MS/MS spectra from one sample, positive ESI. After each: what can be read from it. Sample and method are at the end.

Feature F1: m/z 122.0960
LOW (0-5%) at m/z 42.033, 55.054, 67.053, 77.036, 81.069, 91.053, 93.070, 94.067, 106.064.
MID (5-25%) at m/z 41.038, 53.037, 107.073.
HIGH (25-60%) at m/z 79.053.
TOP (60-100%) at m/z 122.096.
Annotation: Likely formula C8H11N ([M+H]+, ion C8H12N+). Likely class: Pyridines and derivatives. Observed at 834 s.
Chance of each structure for C8H11N [M+H]+: 0.48 2,4,6-Trimethylpyridine, Cc1cc(C)nc(C)c1; 0.06 2,3,6-trimethylpyridine, Cc1ccc(C)c(C)n1; 0.46 something else
Annotated peaks: 41.038 C3H5+; 42.033 C2H4N+; 55.054 C4H7+; 67.053 C5H7+; 79.053 C6H7+; 81.069 C6H9+; 106.064 C7H8N+; 107.073 C7H9N+•; 122.096 C8H12N+ precursor

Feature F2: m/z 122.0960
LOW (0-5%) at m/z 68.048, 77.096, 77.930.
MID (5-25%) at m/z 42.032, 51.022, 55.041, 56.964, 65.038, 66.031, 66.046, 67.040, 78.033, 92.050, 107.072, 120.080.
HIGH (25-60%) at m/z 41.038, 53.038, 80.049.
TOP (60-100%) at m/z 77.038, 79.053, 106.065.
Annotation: Likely formula C8H11N ([M+H]+, ion C8H12N+). Likely class: Pyridines and derivatives. Observed at 835 s.
Chance of each structure for C8H11N [M+H]+: 0.28 2,4,6-Trimethylpyridine, Cc1cc(C)nc(C)c1; 0.06 2,3,6-trimethylpyridine, Cc1ccc(C)c(C)n1; 0.04 2,3,5-Trimethylpyridine, Cc1cnc(C)c(C)c1; 0.62 something else
Annotated peaks: 41.038 C3H5+; 51.022 C4H3+; 53.038 C4H5+; 65.038 C5H5+; 77.038 C6H5+; 78.033 C5H4N+; 79.053 C6H7+; 80.049 C5H6N+; 92.050 C6H6N+; 106.065 C7H8N+

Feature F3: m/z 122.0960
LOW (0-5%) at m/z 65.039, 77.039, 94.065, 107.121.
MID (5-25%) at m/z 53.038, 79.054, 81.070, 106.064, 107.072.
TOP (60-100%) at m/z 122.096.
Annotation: Ion formula C8H12N+; adduct and structure open. Likely class: Pyridines and derivatives. Observed at 836 s.
Annotated peaks: 53.038 C4H5+; 65.039 C5H5+; 77.039 C6H5+; 79.054 C6H7+; 81.070 C6H9+; 94.065 C6H8N+; 106.064 C7H8N+; 107.072 C7H9N+•; 122.096 C8H12N+ precursor

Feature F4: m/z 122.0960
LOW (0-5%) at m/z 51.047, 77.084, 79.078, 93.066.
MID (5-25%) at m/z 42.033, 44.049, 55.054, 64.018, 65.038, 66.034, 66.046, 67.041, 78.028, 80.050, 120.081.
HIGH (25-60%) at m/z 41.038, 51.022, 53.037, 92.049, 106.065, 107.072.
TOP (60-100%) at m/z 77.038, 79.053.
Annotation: Likely formula C8H11N ([M+H]+, ion C8H12N+). Likely class: Pyridines and derivatives. Observed at 837 s.
Chance of each structure for C8H11N [M+H]+: 0.28 2,4,6-Trimethylpyridine, Cc1cc(C)nc(C)c1; 0.06 2,3,6-trimethylpyridine, Cc1ccc(C)c(C)n1; 0.04 2,3,5-Trimethylpyridine, Cc1cnc(C)c(C)c1; 0.62 something else
Annotated peaks: 41.038 C3H5+; 42.033 C2H4N+; 44.049 C2H6N+; 51.022 C4H3+; 55.054 C4H7+; 64.018 C4H2N+; 65.038 C5H5+; 66.034 C4H4N+; 77.038 C6H5+; 79.053 C6H7+; 80.050 C5H6N+; 92.049 C6H6N+; 106.065 C7H8N+; 107.072 C7H9N+•

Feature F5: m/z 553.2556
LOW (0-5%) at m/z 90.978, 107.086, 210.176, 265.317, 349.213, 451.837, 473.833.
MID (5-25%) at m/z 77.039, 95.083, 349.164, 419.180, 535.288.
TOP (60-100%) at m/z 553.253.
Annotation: No confident match or formula. Observed at 838 s.

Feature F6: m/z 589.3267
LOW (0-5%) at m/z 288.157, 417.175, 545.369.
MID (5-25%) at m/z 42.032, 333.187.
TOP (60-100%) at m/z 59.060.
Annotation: Unassigned. Observed at 838 s.

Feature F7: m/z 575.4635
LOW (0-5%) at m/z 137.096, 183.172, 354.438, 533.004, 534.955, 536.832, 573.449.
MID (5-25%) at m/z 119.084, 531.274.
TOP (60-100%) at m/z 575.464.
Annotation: Not annotated. Observed at 838 s.

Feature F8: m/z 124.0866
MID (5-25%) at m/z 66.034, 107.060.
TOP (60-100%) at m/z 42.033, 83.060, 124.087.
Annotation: Ion formula C6H10N3+; adduct and structure open. Observed at 839 s.
Annotated peaks: 42.033 C2H4N+; 66.034 C4H4N+; 83.060 C4H7N2+; 107.060 C6H7N2+; 124.087 C6H10N3+ precursor

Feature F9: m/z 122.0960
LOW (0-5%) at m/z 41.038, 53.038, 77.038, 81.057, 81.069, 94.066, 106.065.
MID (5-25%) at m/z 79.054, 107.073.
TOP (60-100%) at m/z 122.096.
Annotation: Likely formula C8H11N ([M+H]+, ion C8H12N+). Likely class: Pyridines and derivatives. Observed at 839 s.
Chance of each structure for C8H11N [M+H]+: 0.48 2,4,6-Trimethylpyridine, Cc1cc(C)nc(C)c1; 0.06 2,3,6-trimethylpyridine, Cc1ccc(C)c(C)n1; 0.46 something else
Annotated peaks: 41.038 C3H5+; 53.038 C4H5+; 77.038 C6H5+; 79.054 C6H7+; 81.069 C6H9+; 94.066 C6H8N+; 106.065 C7H8N+; 107.073 C7H9N+•; 122.096 C8H12N+ precursor

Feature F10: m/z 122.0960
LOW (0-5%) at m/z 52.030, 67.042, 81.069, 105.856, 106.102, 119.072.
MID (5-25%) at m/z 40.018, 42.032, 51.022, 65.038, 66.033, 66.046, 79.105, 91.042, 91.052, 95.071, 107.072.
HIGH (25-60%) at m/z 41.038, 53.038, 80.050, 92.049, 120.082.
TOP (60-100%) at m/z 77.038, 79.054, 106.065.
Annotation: Likely formula C8H11N ([M+H]+, ion C8H12N+). Likely class: Pyridines and derivatives. Observed at 839 s.
Chance of each structure for C8H11N [M+H]+: 0.28 2,4,6-Trimethylpyridine, Cc1cc(C)nc(C)c1; 0.06 2,3,6-trimethylpyridine, Cc1ccc(C)c(C)n1; 0.04 2,3,5-Trimethylpyridine, Cc1cnc(C)c(C)c1; 0.62 something else
Annotated peaks: 40.018 C2H2N+; 41.038 C3H5+; 51.022 C4H3+; 53.038 C4H5+; 65.038 C5H5+; 66.033 C4H4N+; 77.038 C6H5+; 79.054 C6H7+; 80.050 C5H6N+; 81.069 C6H9+; 92.049 C6H6N+; 106.065 C7H8N+

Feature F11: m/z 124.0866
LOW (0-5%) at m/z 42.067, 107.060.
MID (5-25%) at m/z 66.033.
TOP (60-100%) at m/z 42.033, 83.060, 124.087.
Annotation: Ion formula C6H10N3+; adduct and structure open. Observed at 840 s.
Annotated peaks: 42.033 C2H4N+; 66.033 C4H4N+; 83.060 C4H7N2+; 107.060 C6H7N2+; 124.087 C6H10N3+ precursor

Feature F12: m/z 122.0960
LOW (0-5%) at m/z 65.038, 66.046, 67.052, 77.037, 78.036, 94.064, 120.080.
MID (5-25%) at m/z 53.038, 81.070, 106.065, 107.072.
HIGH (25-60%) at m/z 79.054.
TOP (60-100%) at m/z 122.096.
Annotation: Ion formula C8H12N+; adduct and structure open. Likely class: Pyridines and derivatives. Observed at 840 s.
Annotated peaks: 53.038 C4H5+; 79.054 C6H7+; 81.070 C6H9+; 94.064 C6H8N+; 106.065 C7H8N+; 107.072 C7H9N+•; 122.096 C8H12N+ precursor

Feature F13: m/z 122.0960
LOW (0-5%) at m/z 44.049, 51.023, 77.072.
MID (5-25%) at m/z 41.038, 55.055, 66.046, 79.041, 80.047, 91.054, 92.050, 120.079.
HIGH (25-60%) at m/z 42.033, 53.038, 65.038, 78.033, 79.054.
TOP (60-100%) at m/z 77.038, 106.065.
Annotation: Ion formula C8H12N+; adduct and structure open. Likely class: Pyridines and derivatives. Observed at 840 s.
Annotated peaks: 41.038 C3H5+; 42.033 C2H4N+; 44.049 C2H6N+; 53.038 C4H5+; 55.055 C4H7+; 65.038 C5H5+; 77.038 C6H5+; 78.033 C5H4N+; 79.054 C6H7+; 91.054 C7H7+; 92.050 C6H6N+; 106.065 C7H8N+

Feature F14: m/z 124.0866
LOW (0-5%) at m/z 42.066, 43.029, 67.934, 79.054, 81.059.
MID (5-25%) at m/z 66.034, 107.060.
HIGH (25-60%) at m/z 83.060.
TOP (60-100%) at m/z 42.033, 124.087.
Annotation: Ion formula C6H10N3+; adduct and structure open. Observed at 842 s.
Annotated peaks: 42.033 C2H4N+; 66.034 C4H4N+; 83.060 C4H7N2+; 107.060 C6H7N2+; 124.087 C6H10N3+ precursor

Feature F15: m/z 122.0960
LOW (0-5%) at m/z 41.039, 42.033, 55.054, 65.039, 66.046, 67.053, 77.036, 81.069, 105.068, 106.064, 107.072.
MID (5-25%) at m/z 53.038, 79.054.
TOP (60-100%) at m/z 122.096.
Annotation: Likely formula C8H11N ([M+H]+, ion C8H12N+). Likely class: Pyridines and derivatives. Observed at 843 s.
Chance of each structure for C8H11N [M+H]+: 0.48 2,4,6-Trimethylpyridine, Cc1cc(C)nc(C)c1; 0.06 2,3,6-trimethylpyridine, Cc1ccc(C)c(C)n1; 0.46 something else
Annotated peaks: 41.039 C3H5+; 42.033 C2H4N+; 53.038 C4H5+; 65.039 C5H5+; 79.054 C6H7+; 81.069 C6H9+; 106.064 C7H8N+; 107.072 C7H9N+•; 122.096 C8H12N+ precursor

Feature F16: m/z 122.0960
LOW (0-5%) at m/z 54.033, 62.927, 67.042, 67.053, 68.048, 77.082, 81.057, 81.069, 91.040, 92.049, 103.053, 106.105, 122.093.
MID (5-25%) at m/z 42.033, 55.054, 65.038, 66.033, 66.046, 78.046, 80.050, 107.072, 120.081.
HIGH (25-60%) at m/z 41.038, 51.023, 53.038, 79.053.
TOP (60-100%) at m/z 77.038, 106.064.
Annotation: Likely formula C8H11N ([M+H]+, ion C8H12N+). Likely class: Pyridines and derivatives. Observed at 843 s.
Chance of each structure for C8H11N [M+H]+: 0.28 2,4,6-Trimethylpyridine, Cc1cc(C)nc(C)c1; 0.06 2,3,6-trimethylpyridine, Cc1ccc(C)c(C)n1; 0.04 2,3,5-Trimethylpyridine, Cc1cnc(C)c(C)c1; 0.62 something else
Annotated peaks: 41.038 C3H5+; 42.033 C2H4N+; 51.023 C4H3+; 53.038 C4H5+; 54.033 C3H4N+; 55.054 C4H7+; 65.038 C5H5+; 66.033 C4H4N+; 67.053 C5H7+; 77.038 C6H5+; 79.053 C6H7+; 80.050 C5H6N+; 106.064 C7H8N+; 107.072 C7H9N+•

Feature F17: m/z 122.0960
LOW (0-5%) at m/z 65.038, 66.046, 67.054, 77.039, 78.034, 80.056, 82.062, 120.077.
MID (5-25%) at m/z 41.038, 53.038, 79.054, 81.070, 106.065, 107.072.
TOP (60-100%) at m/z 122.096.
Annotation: Ion formula C8H12N+; adduct and structure open. Likely class: Pyridines and derivatives. Observed at 844 s.
Annotated peaks: 41.038 C3H5+; 53.038 C4H5+; 65.038 C5H5+; 67.054 C5H7+; 77.039 C6H5+; 79.054 C6H7+; 81.070 C6H9+; 106.065 C7H8N+; 107.072 C7H9N+•; 122.096 C8H12N+ precursor

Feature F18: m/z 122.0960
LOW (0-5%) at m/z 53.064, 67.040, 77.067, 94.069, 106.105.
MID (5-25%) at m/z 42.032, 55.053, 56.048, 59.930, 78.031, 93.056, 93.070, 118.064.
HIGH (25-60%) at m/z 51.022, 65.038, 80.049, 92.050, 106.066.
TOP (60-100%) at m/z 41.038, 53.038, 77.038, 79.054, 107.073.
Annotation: Ion formula C8H12N+; adduct and structure open. Likely class: Pyridines and derivatives. Observed at 844 s.
Annotated peaks: 41.038 C3H5+; 51.022 C4H3+; 53.038 C4H5+; 55.053 C4H7+; 65.038 C5H5+; 77.038 C6H5+; 79.054 C6H7+; 80.049 C5H6N+; 92.050 C6H6N+; 93.056 C6H7N+•; 93.070 C7H9+; 106.066 C7H8N+; 107.073 C7H9N+•

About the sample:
Species: Aspergillus section Flavi
Mass spectrometer: Agilent Quadrupole Time-of-Flight LC/MS
Medium: Czapek yeast agar (CYA)
Time: 7 days
Extract: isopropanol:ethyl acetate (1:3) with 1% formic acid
Material: agar culture plugs
Title: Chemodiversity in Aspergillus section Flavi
